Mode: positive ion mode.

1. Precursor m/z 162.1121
vs, above 70% of base peak: 60.0814 [C3H10N+]. s, 30-70%: 43.0185 [C2H3O+], 85.0283 [C4H5O2+ (loss of C3H11NO)], 103.0385 [C4H7O3+ (loss of C3H9N)], 162.1124 [C7H16NO3+ precursor]. m, 10-30%: 59.0729, 102.0907 [C5H12NO+ (loss of C2H4O2)]. w, below 10%: 57.0345 [C3H5O+], 58.0660 [C3H8N+].
Result: Ion formula C7H16NO3+; adduct and structure open. Likely class: Organonitrogen compounds. Confidence 1.00.

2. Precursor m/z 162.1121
vs, above 70% of base peak: 60.0811 [C3H10N+]. s, 30-70%: 43.0184 [C2H3O+], 85.0277 [C4H5O2+ (loss of C3H11NO)], 102.0910 [C5H12NO+ (loss of C2H4O2)], 103.0384 [C4H7O3+ (loss of C3H9N)]. m, 10-30%: 57.0330 [C3H5O+], 162.1112 [C7H16NO3+ precursor]. w, below 10%: 44.0207.
Result: Ion formula C7H16NO3+; adduct and structure open. Likely class: Organonitrogen compounds. Confidence 1.00.

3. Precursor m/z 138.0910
vs, above 70% of base peak: 121.0883 [C8H11N+•], 138.0918 [C8H12NO+ precursor]. m, 10-30%: 94.0644 [C6H8N+ (loss of C2H4O)], 95.0723, 96.0799 [C6H10N+ (loss of C2H2O)], 110.0951 [C7H12N+ (loss of CO)], 136.0756. w, below 10%: 42.0334 [C2H4N+ (loss of C6H8O)], 43.0184 [C2H3O+ (loss of C6H9N)], 69.0690 [C5H9+ (loss of C3H3NO)], 91.0545 [C7H7+ (loss of CH5NO)], 108.0810 [C7H10N+ (loss of CH2O)], 120.0794 [C8H10N+ (loss of H2O)].
Result: Ion C8H12NO+, likely [M+H]+ of C8H11NO; structure open. Confidence 0.72.
Ranked candidates: 2,4,6-Trimethylpyridine 1-oxide, Cc1cc(C)[n+]([O-])c(C)c1 as [M+H]+, p=0.25 | 1-hydroxy-2,4,5-trimethylpyridin-1-ium, Cc1cc(C)[n+](O)cc1C as [M]+, p=0.13 | 1-hydroxy-2,3,6-trimethylpyridin-1-ium, Cc1ccc(C)[n+](O)c1C as [M]+, p=0.09 | 1-hydroxy-2,3,4-trimethylpyridin-1-ium, Cc1cc[n+](O)c(C)c1C as [M]+, p=0.07 | 2,3,5-trimethyl-1-oxidopyridin-1-ium, Cc1cc(C)c(C)[n+]([O-])c1 as [M+H]+, p=0.04 | other, p=0.42

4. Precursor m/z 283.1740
vs, above 70% of base peak: 45.0339 [C2H5O+]. s, 30-70%: 89.0600 [C4H9O2+ (piece *CCOCCO)]. m, 10-30%: 133.0860 [C6H13O3+ (piece *CCOCCOCCO)], 177.1104. w, below 10%: 83.0846 [C6H11+], 95.0846 [C7H11+], 127.0718, 221.1613.
Result: C12H26O7, seen as [M+H]+; assigned to Hexaethylene glycol, OCCOCCOCCOCCOCCOCCO. Likely class: Organooxygen compounds. Confidence 0.94.
Ranked candidates for C12H26O7 [M+H]+: Hexaethylene glycol, OCCOCCOCCOCCOCCOCCO, p=0.94 | other, p=0.06

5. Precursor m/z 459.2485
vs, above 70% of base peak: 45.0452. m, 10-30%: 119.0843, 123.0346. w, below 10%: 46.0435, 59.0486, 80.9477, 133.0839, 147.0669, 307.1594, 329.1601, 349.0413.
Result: Unknown.

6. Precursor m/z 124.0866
vs, above 70% of base peak: 42.0343 [C2H4N+ (loss of C4H6N2)], 124.0864 [C6H10N3+ precursor]. s, 30-70%: 83.0610 [C4H7N2+ (loss of C2H3N)]. w, below 10%: 68.0577, 77.0368, 79.0526, 80.0488 [C5H6N+ (loss of CH4N2)], 96.0812, 107.0588.
Result: Ion formula C6H10N3+; adduct and structure open. Confidence 1.00.

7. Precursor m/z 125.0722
vs, above 70% of base peak: 42.0346 [C2H4N+ (loss of C4H5NO)], 84.0433 [C4H6NO+ (loss of C2H3N)]. s, 30-70%: 53.0390 [C4H5+ (loss of C2H4N2O)], 108.0632, 125.0702 [C6H9N2O+ precursor]. m, 10-30%: 56.0511, 84.0618. w, below 10%: 66.0333 [C4H4N+ (loss of C2H5NO)], 69.0684, 75.9149, 110.0870.
Result: Ion formula C6H9N2O+; adduct and structure open. Confidence 0.91.

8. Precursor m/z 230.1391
vs, above 70% of base peak: 230.1380 [C12H16N5+ precursor]. m, 10-30%: 82.0656 [C5H8N+], 124.0861 [C6H10N3+]. w, below 10%: 42.0337 [C2H4N+], 44.0508, 58.0644 [C3H8N+], 79.0524, 148.0650, 148.0824, 149.0824 [C7H9N4+ (loss of C5H7N)], 189.1130 [C10H13N4+ (loss of C2H3N)], 212.2346.
Result: Ion formula C12H16N5+; adduct and structure open. Likely class: Diazines. Confidence 0.94.

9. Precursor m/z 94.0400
vs, above 70% of base peak: 67.0301 [C3H3N2+ (loss of HCN)]. s, 30-70%: 40.0196, 94.0399 [C4H4N3+ precursor]. m, 10-30%: 51.0231, 52.0189 [C3H2N+ (loss of CH2N2)]. w, below 10%: 77.0417.
Result: Ion C4H4N3+, likely [M+H]+ of C4H3N3; structure open. Confidence 0.99.
Ranked candidates for C4H3N3 [M+H]+: 1H-imidazole-5-carbonitrile, N#Cc1cnc[nH]1, p=0.08 | 2-(aminomethylidene)propanedinitrile, N#CC(C#N)=CN, p=0.07 | other, p=0.85

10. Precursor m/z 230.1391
vs, above 70% of base peak: 230.1393 [C12H16N5+ precursor]. s, 30-70%: 124.0866 [C6H10N3+]. m, 10-30%: 189.1140 [C10H13N4+ (loss of C2H3N)]. w, below 10%: 42.0337 [C2H4N+], 44.0510, 57.0693 [C4H9+], 58.0656 [C3H8N+], 66.0345 [C4H4N+], 82.0649 [C5H8N+], 97.0677, 107.0575, 135.1127, 148.0841, 213.0657, 213.1128 [C12H13N4+ (loss of NH3)], 214.0936.
Result: Ion formula C12H16N5+; adduct and structure open. Likely class: Diazines. Confidence 0.94.

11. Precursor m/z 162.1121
vs, above 70% of base peak: 60.0811 [C3H10N+], 103.0394 [C4H7O3+ (loss of C3H9N)], 162.1118 [C7H16NO3+ precursor]. s, 30-70%: 43.0186 [C2H3O+], 85.0279 [C4H5O2+ (loss of C3H11NO)]. m, 10-30%: 57.0334 [C3H5O+], 102.0917 [C5H12NO+ (loss of C2H4O2)]. w, below 10%: 134.0962, 145.0753.
Result: Ion formula C7H16NO3+; adduct and structure open. Likely class: Organonitrogen compounds. Confidence 1.00.

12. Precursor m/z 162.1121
vs, above 70% of base peak: 60.0809 [C3H10N+], 103.0389 [C4H7O3+ (loss of C3H9N)]. s, 30-70%: 43.0182 [C2H3O+], 85.0282 [C4H5O2+ (loss of C3H11NO)], 162.1115 [C7H16NO3+ precursor]. m, 10-30%: 57.0335 [C3H5O+], 102.0913 [C5H12NO+ (loss of C2H4O2)]. w, below 10%: 41.0388 [C3H5+], 59.0692.
Result: Ion formula C7H16NO3+; adduct and structure open. Likely class: Organonitrogen compounds. Confidence 1.00.

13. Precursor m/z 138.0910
vs, above 70% of base peak: 138.0907 [C8H12NO+ precursor]. s, 30-70%: 121.0888 [C8H11N+•]. m, 10-30%: 43.0179 [C2H3O+ (loss of C6H9N)], 106.0643 [C7H8N+ (loss of CH4O)]. w, below 10%: 42.0347 [C2H4N+ (loss of C6H8O)], 67.0527, 69.0704 [C5H9+ (loss of C3H3NO)], 77.0379 [C6H5+ (loss of C2H7NO)], 93.0711, 95.0725, 96.0790, 97.0762, 120.0821.
Result: Ion formula C8H12NO+; adduct and structure open. Confidence 0.99.
Ranked candidates: 2,4,6-Trimethylpyridine 1-oxide, Cc1cc(C)[n+]([O-])c(C)c1 as [M+H]+, p=0.17 | 1-hydroxy-3,4,5-trimethylpyridin-1-ium, Cc1c[n+](O)cc(C)c1C as [M]+, p=0.09 | 1-hydroxy-2,3,4-trimethylpyridin-1-ium, Cc1cc[n+](O)c(C)c1C as [M]+, p=0.09 | 1-hydroxy-2,3,6-trimethylpyridin-1-ium, Cc1ccc(C)[n+](O)c1C as [M]+, p=0.08 | 2,4,5-trimethyl-1-oxidopyridin-1-ium, Cc1cc(C)[n+]([O-])cc1C as [M+H]+, p=0.04 | other, p=0.53

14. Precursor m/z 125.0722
vs, above 70% of base peak: 42.0344 [C2H4N+ (loss of C4H5NO)]. s, 30-70%: 43.0385, 84.0436 [C4H6NO+ (loss of C2H3N)]. m, 10-30%: 59.0592 [C2H7N2+ (loss of C4H2O)], 107.0605 [C6H7N2+ (loss of H2O)], 110.0836, 125.0699 [C6H9N2O+ precursor]. w, below 10%: 69.0457 [C3H5N2+ (loss of C3H4O)], 84.0637, 108.0624.
Result: Ion formula C6H9N2O+; adduct and structure open. Confidence 0.91.

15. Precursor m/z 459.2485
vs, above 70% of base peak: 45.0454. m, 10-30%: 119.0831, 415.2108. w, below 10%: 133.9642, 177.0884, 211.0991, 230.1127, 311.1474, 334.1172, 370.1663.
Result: Unknown.

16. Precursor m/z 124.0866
vs, above 70% of base peak: 42.0345 [C2H4N+ (loss of C4H6N2)], 83.0603 [C4H7N2+ (loss of C2H3N)], 124.0865 [C6H10N3+ precursor]. m, 10-30%: 107.0596 [C6H7N2+ (loss of NH3)]. w, below 10%: 67.0176, 80.0486 [C5H6N+ (loss of CH4N2)].
Result: Ion formula C6H10N3+; adduct and structure open. Confidence 1.00.

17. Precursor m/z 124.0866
vs, above 70% of base peak: 124.0865 [C6H10N3+ precursor]. s, 30-70%: 42.0342 [C2H4N+ (loss of C4H6N2)], 83.0604 [C4H7N2+ (loss of C2H3N)]. m, 10-30%: 107.0604 [C6H7N2+ (loss of NH3)]. w, below 10%: 66.0350, 67.0536 [C5H7+ (loss of CH3N3)], 79.0530, 80.0497 [C5H6N+ (loss of CH4N2)], 82.0652 [C5H8N+ (loss of CH2N2)], 94.0643.
Result: Ion formula C6H10N3+; adduct and structure open. Confidence 1.00.

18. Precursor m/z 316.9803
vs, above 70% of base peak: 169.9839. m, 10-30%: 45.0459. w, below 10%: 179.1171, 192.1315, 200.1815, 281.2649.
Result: No annotation.

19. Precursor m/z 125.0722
vs, above 70% of base peak: 42.0342 [C2H4N+ (loss of C4H5NO)]. s, 30-70%: 84.0466. m, 10-30%: 41.0384 [C3H5+ (loss of C3H4N2O)], 55.0540 [C4H7+ (loss of C2H2N2O)], 91.0527. w, below 10%: 55.0184 [C3H3O+ (loss of C3H6N2)], 66.0327 [C4H4N+ (loss of C2H5NO)], 67.0526, 107.0642.
Result: Ion formula C6H9N2O+; adduct and structure open. Confidence 0.91.

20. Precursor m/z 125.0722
vs, above 70% of base peak: 84.0444 [C4H6NO+ (loss of C2H3N)]. s, 30-70%: 42.0340 [C2H4N+ (loss of C4H5NO)]. m, 10-30%: 56.0488 [C3H6N+ (loss of C3H3NO)], 58.0645 [C3H8N+ (loss of C3HNO)]. w, below 10%: 110.0814.
Result: Ion formula C6H9N2O+; adduct and structure open. Confidence 0.91.

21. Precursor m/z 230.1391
vs, above 70% of base peak: 230.1398 [C12H16N5+ precursor]. m, 10-30%: 82.0661 [C5H8N+], 124.0868 [C6H10N3+], 149.0808 [C7H9N4+ (loss of C5H7N)], 189.1127 [C10H13N4+ (loss of C2H3N)]. w, below 10%: 42.0347 [C2H4N+], 59.0616, 62.0589, 95.0474 [C4H5N3+•], 102.0910, 104.0475, 107.0602 [C6H7N2+], 108.0597, 111.1163, 148.0867 [C8H10N3+ (loss of C4H6N2)], 172.0849.
Result: Ion formula C12H16N5+; adduct and structure open. Likely class: Diazines. Confidence 0.94.

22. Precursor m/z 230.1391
vs, above 70% of base peak: 230.1393 [C12H16N5+ precursor]. m, 10-30%: 82.0651 [C5H8N+], 124.0861 [C6H10N3+], 148.0856 [C8H10N3+ (loss of C4H6N2)], 189.1116. w, below 10%: 104.0501 [C7H6N+], 107.0613 [C6H7N2+], 149.0755, 149.0904, 172.0845.
Result: Ion formula C12H16N5+; adduct and structure open. Likely class: Diazines. Confidence 1.00.

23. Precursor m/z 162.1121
vs, above 70% of base peak: 60.0813 [C3H10N+]. s, 30-70%: 43.0186 [C2H3O+], 85.0290 [C4H5O2+ (loss of C3H11NO)], 102.0907 [C5H12NO+ (loss of C2H4O2)], 103.0386 [C4H7O3+ (loss of C3H9N)], 162.1116 [C7H16NO3+ precursor]. m, 10-30%: 122.0819 [C4H12NO3+ (loss of C3H4)]. w, below 10%: 41.0388 [C3H5+], 57.0340 [C3H5O+], 77.8745, 121.0881.
Result: Ion formula C7H16NO3+; adduct and structure open. Likely class: Organonitrogen compounds. Confidence 1.00.

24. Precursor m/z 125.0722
vs, above 70% of base peak: 42.0341 [C2H4N+ (loss of C4H5NO)], 84.0449 [C4H6NO+ (loss of C2H3N)]. s, 30-70%: 85.0277, 97.0658, 108.0649. m, 10-30%: 43.0176 [C2H3O+ (loss of C4H6N2)], 53.0370, 57.0331 [C3H5O+ (loss of C3H4N2)], 83.0609 [C4H7N2+ (loss of C2H2O)], 97.0763 [C5H9N2+ (loss of CO)]. w, below 10%: 43.0377, 66.0343 [C4H4N+ (loss of C2H5NO)], 108.0861.
Result: Ion formula C6H9N2O+; adduct and structure open. Confidence 0.91.

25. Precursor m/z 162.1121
vs, above 70% of base peak: 60.0795, 103.0385 [C4H7O3+ (loss of C3H9N)], 162.1133 [C7H16NO3+ precursor]. s, 30-70%: 43.0181 [C2H3O+], 85.0276 [C4H5O2+ (loss of C3H11NO)], 102.0907 [C5H12NO+ (loss of C2H4O2)]. m, 10-30%: 58.0647 [C3H8N+], 81.0568, 121.0880. w, below 10%: 57.0339 [C3H5O+].
Result: Ion formula C7H16NO3+; adduct and structure open. Likely class: Organonitrogen compounds. Confidence 1.00.

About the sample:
Source: Homo sapiens
Instrument: 6545 Q-TOF LC/MS
Project: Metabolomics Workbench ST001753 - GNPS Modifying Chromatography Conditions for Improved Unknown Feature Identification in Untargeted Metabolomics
